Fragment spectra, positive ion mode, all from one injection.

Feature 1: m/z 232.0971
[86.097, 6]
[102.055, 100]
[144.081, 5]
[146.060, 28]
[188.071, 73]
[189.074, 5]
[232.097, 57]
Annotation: Ion formula C13H14NO3+; adduct and structure open. Confidence 0.93. RT 1.6 min.
Peak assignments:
  232.097 C13H14NO3+ (precursor)
  188.071 C11H10NO2+ (loss of C2H4O)
  146.060 C9H8NO+ (loss of C4H6O2)
  144.081 C10H10N+ (loss of C3H4O3)
  102.055 C4H8NO2+

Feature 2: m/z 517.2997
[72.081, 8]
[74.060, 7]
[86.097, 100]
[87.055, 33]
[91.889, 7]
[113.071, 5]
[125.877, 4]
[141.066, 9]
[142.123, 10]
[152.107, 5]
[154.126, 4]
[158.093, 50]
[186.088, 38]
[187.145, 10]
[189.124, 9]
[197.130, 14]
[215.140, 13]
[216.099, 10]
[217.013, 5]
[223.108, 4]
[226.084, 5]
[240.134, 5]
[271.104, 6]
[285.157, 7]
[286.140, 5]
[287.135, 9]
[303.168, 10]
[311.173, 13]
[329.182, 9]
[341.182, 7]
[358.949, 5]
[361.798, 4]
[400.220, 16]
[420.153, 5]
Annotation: Ion C22H41N6O8+, likely [M+H]+ of C22H40N6O8; structure open. Class: Carboxylic acids and derivatives. Confidence 0.91. RT 1.7 min.
Peak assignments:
  400.220 C17H30N5O6+
  341.182 C15H25N4O5+
  329.182 C14H25N4O5+
  311.173 C14H23N4O4+
  303.168 C12H23N4O5+
  287.135 C11H19N4O5+
  286.140 C12H20N3O5+
  285.157 C12H21N4O4+
  271.104 C10H15N4O5+
  240.134 C11H18N3O3+
  223.108 C11H15N2O3+
  216.099 C8H14N3O4+
  215.140 C10H19N2O3+
  197.130 C10H17N2O2+
  189.124 C8H17N2O3+
  187.145 C9H19N2O2+
  186.088 C7H12N3O3+
  158.093 C6H12N3O2+
  152.107 C9H14NO+
  142.123 C8H16NO+
  141.066 C6H9N2O2+
  113.071 C5H9N2O+
  87.055 C3H7N2O+
  86.097 C5H12N+
  74.060 C3H8NO+
  72.081 C4H10N+
Chance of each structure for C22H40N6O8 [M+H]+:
  CC(C)CC(N)C(=O)NC(C(=O)NC(CC(N)=O)C(=O)NC(C)C(=O)NC(C(=O)O)C(C)C)C(C)O (in silico) (10%)
  other (90%)

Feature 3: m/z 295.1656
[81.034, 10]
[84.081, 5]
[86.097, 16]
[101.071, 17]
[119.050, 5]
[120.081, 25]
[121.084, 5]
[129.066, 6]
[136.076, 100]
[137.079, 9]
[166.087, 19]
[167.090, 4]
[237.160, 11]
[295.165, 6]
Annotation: [M+H]+ of C15H22N2O4. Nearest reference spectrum H-Tyr-Leu-OH, CC(C)CC(NC(=O)C(N)Cc1ccc(O)cc1)C(=O)O; the fit is partial, so an isomer is as likely. (Organic acids and derivatives > Carboxylic acids and derivatives). RT 1.5 min.
Peak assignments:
  295.165 C15H23N2O4+ (precursor)
  166.087 C9H12NO2+
  136.076 C8H10NO+
  120.081 C8H10N+
  119.050 C8H7O+
  86.097 C5H12N+
  84.081 C5H10N+

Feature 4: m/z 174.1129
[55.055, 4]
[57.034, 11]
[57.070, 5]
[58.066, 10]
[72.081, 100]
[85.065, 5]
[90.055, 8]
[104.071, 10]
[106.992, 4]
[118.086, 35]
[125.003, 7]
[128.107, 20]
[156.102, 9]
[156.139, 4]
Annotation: Ion C8H16NO3+, likely [M+H]+ of C8H15NO3; structure open. Confidence 0.98. RT 2.0 min.
Peak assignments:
  156.102 C8H14NO2+ (loss of H2O)
  128.107 C7H14NO+ (loss of CH2O2)
  118.086 C5H12NO2+ (loss of C3H4O)
  104.071 C4H10NO2+ (loss of C4H6O)
  90.055 C3H8NO2+ (loss of C5H8O)
  85.065 C5H9O+ (loss of C3H7NO2)
  72.081 C4H10N+
  58.066 C3H8N+
  57.070 C4H9+
  57.034 C3H5O+
  55.055 C4H7+
Chance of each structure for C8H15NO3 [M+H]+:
  3-methyl-2-(propanoylamino)butanoic acid, CCC(=O)NC(C(=O)O)C(C)C (31%)
  2-(propanoylamino)pentanoic acid, CCCC(NC(=O)CC)C(=O)O (8%)
  other (61%)

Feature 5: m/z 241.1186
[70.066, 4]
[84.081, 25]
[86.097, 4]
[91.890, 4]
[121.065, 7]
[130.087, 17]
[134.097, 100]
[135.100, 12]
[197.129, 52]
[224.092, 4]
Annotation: Ion C11H17N2O4+, likely [M+H]+ of C11H16N2O4; structure open. Class: Carboxylic acids and derivatives. Confidence 0.88. RT 1.7 min.
Peak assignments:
  224.092 C11H14NO4+ (loss of NH3)
  197.129 C10H17N2O2+ (loss of CO2)
  134.097 C9H12N+
  130.087 C6H12NO2+
  121.065 C8H9O+
  86.097 C5H12N+
  84.081 C5H10N+
  70.066 C4H8N+
Chance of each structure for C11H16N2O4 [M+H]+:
  NC(CCCCn1cccc1C(=O)O)C(=O)O (in silico) (12%)
  other (88%)

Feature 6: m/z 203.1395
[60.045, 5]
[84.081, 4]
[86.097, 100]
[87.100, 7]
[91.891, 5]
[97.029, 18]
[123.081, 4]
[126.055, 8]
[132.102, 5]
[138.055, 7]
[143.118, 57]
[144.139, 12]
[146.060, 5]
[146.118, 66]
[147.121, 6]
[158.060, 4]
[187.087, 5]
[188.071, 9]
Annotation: Ion C9H19N2O3+, likely [M+H]+ of C9H18N2O3; structure open. Class: Carboxylic acids and derivatives. Confidence 0.93. RT 1.9 min.
Peak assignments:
  146.118 C7H16NO2+ (loss of C2H3NO)
  144.139 C8H18NO+ (loss of CHNO2)
  143.118 C7H15N2O+ (loss of C2H4O2)
  132.102 C6H14NO2+ (loss of C3H5NO)
  126.055 C6H8NO2+ (loss of C3H11NO)
  123.081 C8H11O+ (loss of CH8N2O2)
  97.029 C5H5O2+
  86.097 C5H12N+
  84.081 C5H10N+
  60.045 C2H6NO+
Chance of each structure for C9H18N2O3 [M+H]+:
  methyl (2S)-2-[(2-aminoacetyl)amino]-4-methylpentanoate, COC(=O)C(CC(C)C)NC(=O)CN (13%)
  methyl (2S,3S)-2-[(2-aminoacetyl)amino]-3-methylpentanoate, CCC(C)C(NC(=O)CN)C(=O)OC (6%)
  other (81%)

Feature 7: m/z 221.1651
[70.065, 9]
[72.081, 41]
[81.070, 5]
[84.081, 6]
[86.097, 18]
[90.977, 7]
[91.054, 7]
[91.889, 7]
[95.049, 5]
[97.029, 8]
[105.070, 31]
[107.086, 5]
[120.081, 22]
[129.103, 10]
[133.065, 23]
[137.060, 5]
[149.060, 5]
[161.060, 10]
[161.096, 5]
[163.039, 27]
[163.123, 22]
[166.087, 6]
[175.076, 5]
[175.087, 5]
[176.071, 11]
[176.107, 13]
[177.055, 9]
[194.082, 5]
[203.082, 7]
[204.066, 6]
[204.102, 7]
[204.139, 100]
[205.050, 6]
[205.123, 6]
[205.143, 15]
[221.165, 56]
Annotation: Ion C13H21N2O+, likely [M+H]+ of C13H20N2O; structure open. Confidence 0.82. RT 2.0 min.
Peak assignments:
  221.165 C13H21N2O+ (precursor)
  204.139 C13H18NO+ (loss of NH3)
  176.107 C11H14NO+ (loss of C2H7N)
  163.123 C10H15N2+ (loss of C3H6O)
  161.096 C11H13O+ (loss of C2H8N2)
  133.065 C9H9O+ (loss of C4H12N2)
  129.103 C6H13N2O+ (loss of C7H8)
  120.081 C8H10N+
  107.086 C8H11+
  105.070 C8H9+
  95.049 C6H7O+
  91.054 C7H7+
  86.097 C5H12N+
  84.081 C5H10N+
  81.070 C6H9+
  72.081 C4H10N+
  70.065 C4H8N+
Chance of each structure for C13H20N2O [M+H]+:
  N-(4-aminobutyl)-3-phenylpropanamide, NCCCCNC(=O)CCc1ccccc1 (in silico) (6%)
  CCc1cccc(C(=O)NCCCCN)c1 (in silico) (4%)
  N-(4-aminobutyl)-2-(4-methylphenyl)acetamide, Cc1ccc(CC(=O)NCCCCN)cc1 (3%)
  N-(4-aminobutyl)-4-ethylbenzamide, CCc1ccc(C(=O)NCCCCN)cc1 (in silico) (3%)
  other (84%)

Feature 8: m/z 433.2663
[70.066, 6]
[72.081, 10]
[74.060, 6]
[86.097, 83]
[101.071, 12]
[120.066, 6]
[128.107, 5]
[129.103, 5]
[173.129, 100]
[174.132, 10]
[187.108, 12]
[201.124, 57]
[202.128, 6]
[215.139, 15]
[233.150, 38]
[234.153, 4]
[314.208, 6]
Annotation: Ion C19H37N4O7+, likely [M+H]+ of C19H36N4O7; structure open. Confidence 1.00. RT 1.5 min.
Peak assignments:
  314.208 C15H28N3O4+
  233.150 C10H21N2O4+
  215.139 C10H19N2O3+
  201.124 C9H17N2O3+
  187.108 C8H15N2O3+
  173.129 C8H17N2O2+
  129.103 C6H13N2O+
  128.107 C7H14NO+
  120.066 C4H10NO3+
  101.071 C4H9N2O+
  86.097 C5H12N+
  74.060 C3H8NO+
  72.081 C4H10N+
  70.066 C4H8N+
Chance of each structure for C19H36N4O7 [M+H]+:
  CC(C)CC(NC(=O)C(NC(=O)C(N)C(C)O)C(C)C)C(=O)NC(C(=O)O)C(C)O (in silico) (8%)
  CCC(C)C(NC(=O)C(NC(=O)C(N)C(C)O)C(C)C)C(=O)NC(C(=O)O)C(C)O (in silico) (3%)
  other (89%)

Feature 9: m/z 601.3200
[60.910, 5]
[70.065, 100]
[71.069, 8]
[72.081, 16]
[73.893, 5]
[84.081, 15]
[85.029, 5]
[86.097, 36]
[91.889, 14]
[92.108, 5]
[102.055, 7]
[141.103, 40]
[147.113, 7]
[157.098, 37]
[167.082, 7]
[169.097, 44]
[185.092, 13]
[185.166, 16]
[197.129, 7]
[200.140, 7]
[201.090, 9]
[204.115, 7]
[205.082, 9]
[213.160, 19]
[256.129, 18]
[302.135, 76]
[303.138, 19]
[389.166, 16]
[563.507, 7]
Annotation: Ion C26H45N6O10+, likely [M+H]+ of C26H44N6O10; structure open. Class: Polypeptides. Confidence 0.98. RT 2.0 min.
Peak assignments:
  389.166 C15H25N4O8+
  302.135 C12H20N3O6+
  256.129 C11H18N3O4+
  213.160 C11H21N2O2+
  205.082 C7H13N2O5+
  201.090 C9H9N6+
  200.140 C9H18N3O2+
  197.129 C10H17N2O2+
  185.166 C10H21N2O+
  185.092 C8H13N2O3+
  169.097 C8H13N2O2+
  167.082 C8H11N2O2+
  157.098 C7H13N2O2+
  147.113 C6H15N2O2+
  141.103 C7H13N2O+
  102.055 C4H8NO2+
  86.097 C5H12N+
  85.029 C4H5O2+
  84.081 C5H10N+
  72.081 C4H10N+
  70.065 C4H8N+

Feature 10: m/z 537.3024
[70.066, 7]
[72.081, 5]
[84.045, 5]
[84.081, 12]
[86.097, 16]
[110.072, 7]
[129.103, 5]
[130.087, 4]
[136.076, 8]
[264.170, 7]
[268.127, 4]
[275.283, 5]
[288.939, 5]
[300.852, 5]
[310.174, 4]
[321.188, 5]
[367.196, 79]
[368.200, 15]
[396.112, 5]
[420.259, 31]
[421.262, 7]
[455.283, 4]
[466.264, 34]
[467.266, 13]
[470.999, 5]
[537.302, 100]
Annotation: Ion C23H42N6NaO7+, likely [M+Na]+ of C23H42N6O7; structure open. Confidence 0.94. RT 2.0 min.
Peak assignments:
  537.302 C23H42N6NaO7+ (precursor)
  466.264 C20H37N5NaO6+ (loss of C3H5NO)
  420.259 C19H35N5NaO4+
  321.188 C11H25N6O5+
  268.127 C10H19N3NaO4+
  136.076 C8H10NO+
  130.087 C6H12NO2+
  129.103 C6H13N2O+
  110.072 C5H8N3+
  86.097 C5H12N+
  84.081 C5H10N+
  84.045 C4H6NO+
  72.081 C4H10N+
  70.066 C4H8N+

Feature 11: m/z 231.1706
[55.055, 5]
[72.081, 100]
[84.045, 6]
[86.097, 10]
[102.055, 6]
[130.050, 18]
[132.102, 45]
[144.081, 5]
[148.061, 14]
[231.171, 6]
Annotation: Ion C11H23N2O3+, likely [M+H]+ of C11H22N2O3; structure open. Class: Carboxylic acids and derivatives. Confidence 0.97. RT 2.0 min.
Peak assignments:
  231.171 C11H23N2O3+ (precursor)
  132.102 C6H14NO2+ (loss of C5H9NO)
  130.050 C5H8NO3+
  102.055 C4H8NO2+
  86.097 C5H12N+
  84.045 C4H6NO+
  72.081 C4H10N+
  55.055 C4H7+

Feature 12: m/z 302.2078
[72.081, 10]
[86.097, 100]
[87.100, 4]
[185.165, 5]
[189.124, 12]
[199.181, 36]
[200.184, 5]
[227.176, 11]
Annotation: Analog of H-Leu-Ile-OH (CCC(C)C(NC(=O)C(N)CC(C)C)C(=O)O); mass difference +57.0215, +C2H3NO. So [M+H]+ of C14H27N3O4. Most simply a glycine residue added, position undetermined. Treat the relationship as a lead only. RT 1.6 min.
Peak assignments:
  199.181 C11H23N2O+
  189.124 C8H17N2O3+
  185.165 C10H21N2O+
  86.097 C5H12N+
  72.081 C4H10N+

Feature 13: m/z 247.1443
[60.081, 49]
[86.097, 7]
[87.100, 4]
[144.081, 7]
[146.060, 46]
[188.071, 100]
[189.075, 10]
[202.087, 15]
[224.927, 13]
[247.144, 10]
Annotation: [M+H]+ of C14H18N2O2. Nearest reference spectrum Hypaphorine, C(c1c[nH]c2ccccc12)C(C(=O)[O-])[N+](C)(C)C; the fit is partial, so an isomer is as likely. Class: Carboxylic acids and derivatives. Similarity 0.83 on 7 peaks. RT 1.6 min.
Peak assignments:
  247.144 C14H19N2O2+ (precursor)
  188.071 C11H10NO2+ (loss of C3H9N)
  146.060 C9H8NO+
  144.081 C10H10N+
  60.081 C3H10N+

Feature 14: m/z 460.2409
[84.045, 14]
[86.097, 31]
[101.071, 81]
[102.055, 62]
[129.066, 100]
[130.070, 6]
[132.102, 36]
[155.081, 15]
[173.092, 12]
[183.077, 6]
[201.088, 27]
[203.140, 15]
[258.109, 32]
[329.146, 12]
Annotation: Ion C19H34N5O8+, likely [M+H]+ of C19H33N5O8; structure open. Confidence 0.98. RT 1.7 min.
Peak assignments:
  329.146 C13H21N4O6+
  258.109 C10H16N3O5+
  203.140 C9H19N2O3+
  201.088 C8H13N2O4+
  183.077 C8H11N2O3+
  173.092 C7H13N2O3+
  155.081 C7H11N2O2+
  132.102 C6H14NO2+
  129.066 C5H9N2O2+
  102.055 C4H8NO2+
  101.071 C4H9N2O+
  86.097 C5H12N+
  84.045 C4H6NO+

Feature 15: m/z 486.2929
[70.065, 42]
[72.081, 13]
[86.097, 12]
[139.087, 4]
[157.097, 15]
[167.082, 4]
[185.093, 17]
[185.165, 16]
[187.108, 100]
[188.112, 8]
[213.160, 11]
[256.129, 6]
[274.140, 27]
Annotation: Ion C22H40N5O7+, likely [M+H]+ of C22H39N5O7; structure open. Class: Polypeptides. Confidence 1.00. RT 2.0 min.
Peak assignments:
  274.140 C11H20N3O5+
  256.129 C11H18N3O4+
  213.160 C11H21N2O2+
  187.108 C8H15N2O3+
  185.165 C10H21N2O+
  185.093 C8H13N2O3+
  167.082 C8H11N2O2+
  157.097 C7H13N2O2+
  139.087 C7H11N2O+
  86.097 C5H12N+
  72.081 C4H10N+
  70.065 C4H8N+
Chance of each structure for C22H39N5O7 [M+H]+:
  CC(C)CC(NC(=O)C(N)C(C)C)C(=O)NC(CO)C(=O)N1CCCC1C(=O)NC(C)C(=O)O (11%)
  CCC(C)C(NC(=O)C(N)C(C)C)C(=O)NC(CO)C(=O)N1CCCC1C(=O)NC(C)C(=O)O (in silico) (3%)
  other (86%)

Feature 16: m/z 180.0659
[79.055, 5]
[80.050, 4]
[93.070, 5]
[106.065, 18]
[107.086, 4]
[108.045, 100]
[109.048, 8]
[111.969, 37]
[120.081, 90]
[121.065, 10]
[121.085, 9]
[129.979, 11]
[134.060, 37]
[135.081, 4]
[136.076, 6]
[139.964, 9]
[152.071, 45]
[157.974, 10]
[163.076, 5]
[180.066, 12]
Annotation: Ion formula C9H10NO3+; adduct and structure open. Confidence 0.99. RT 1.5 min.
Peak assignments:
  180.066 C9H10NO3+ (precursor)
  152.071 C8H10NO2+ (loss of CO)
  136.076 C8H10NO+ (loss of CO2)
  134.060 C8H8NO+ (loss of CH2O2)
  121.065 C8H9O+ (loss of CHNO2)
  108.045 C6H6NO+ (loss of C3H4O2)
  106.065 C7H8N+ (loss of C2H2O3)
  93.070 C7H9+ (loss of C2HNO3)
  80.050 C5H6N+
  79.055 C6H7+
Chance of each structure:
  2-[2-formyl-5-(hydroxymethyl)pyrrol-1-yl]propanoic acid, CC(C(=O)O)n1c(C=O)ccc1CO as [M+H-H2O]+ (in silico) (12%)
  CC1C(=O)OCc2ccc(C=O)n21 as [M+H]+ (8%)
  other (80%)

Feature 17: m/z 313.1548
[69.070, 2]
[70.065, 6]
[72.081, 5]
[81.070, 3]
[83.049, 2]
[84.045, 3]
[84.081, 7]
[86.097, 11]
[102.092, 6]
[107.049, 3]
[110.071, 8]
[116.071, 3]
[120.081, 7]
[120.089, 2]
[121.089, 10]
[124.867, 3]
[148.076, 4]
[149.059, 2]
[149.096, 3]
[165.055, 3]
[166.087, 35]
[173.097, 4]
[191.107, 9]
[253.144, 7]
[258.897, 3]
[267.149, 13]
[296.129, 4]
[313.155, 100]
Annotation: Ion C18H21N2O3+, likely [M+H]+ of C18H20N2O3; structure open. Confidence 0.98. RT 1.8 min.
Peak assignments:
  313.155 C18H21N2O3+ (precursor)
  296.129 C18H18NO3+ (loss of NH3)
  267.149 C17H19N2O+ (loss of CH2O2)
  191.107 C12H15O2+
  173.097 C12H13O+
  166.087 C9H12NO2+
  165.055 C9H9O3+
  149.096 C10H13O+
  149.059 C9H9O2+
  148.076 C9H10NO+
  121.089 C8H11N+•
  120.081 C8H10N+
  116.071 C5H10NO2+
  107.049 C7H7O+
  102.092 C5H12NO+
  86.097 C5H12N+
  84.081 C5H10N+
  84.045 C4H6NO+
  83.049 C5H7O+
  81.070 C6H9+
  72.081 C4H10N+
  70.065 C4H8N+
  69.070 C5H9+
Chance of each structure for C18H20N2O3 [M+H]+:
  Phe-Phe, NC(Cc1ccccc1)C(=O)NC(Cc1ccccc1)C(=O)O (30%)
  other (70%)

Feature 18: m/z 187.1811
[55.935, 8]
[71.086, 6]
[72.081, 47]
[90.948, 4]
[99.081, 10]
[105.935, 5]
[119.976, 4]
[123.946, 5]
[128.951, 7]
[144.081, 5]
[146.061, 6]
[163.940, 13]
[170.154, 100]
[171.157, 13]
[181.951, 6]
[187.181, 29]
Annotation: Ion C10H23N2O+, likely [M+H]+ of C10H22N2O; structure open. Confidence 0.98. RT 1.7 min.
Peak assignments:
  187.181 C10H23N2O+ (precursor)
  170.154 C10H20NO+ (loss of NH3)
  99.081 C6H11O+ (loss of C4H12N2)
  72.081 C4H10N+
  71.086 C5H11+

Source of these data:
Sample origin: Homo sapiens
Acquired on: Q Exactive
Study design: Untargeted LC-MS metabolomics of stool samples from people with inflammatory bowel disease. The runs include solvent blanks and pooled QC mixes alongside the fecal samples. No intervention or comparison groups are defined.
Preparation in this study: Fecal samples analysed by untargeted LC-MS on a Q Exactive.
Clinical group: inflammatory bowel disease
Material: feces
Title: IBD Stool Samples Metabolomics
Tags: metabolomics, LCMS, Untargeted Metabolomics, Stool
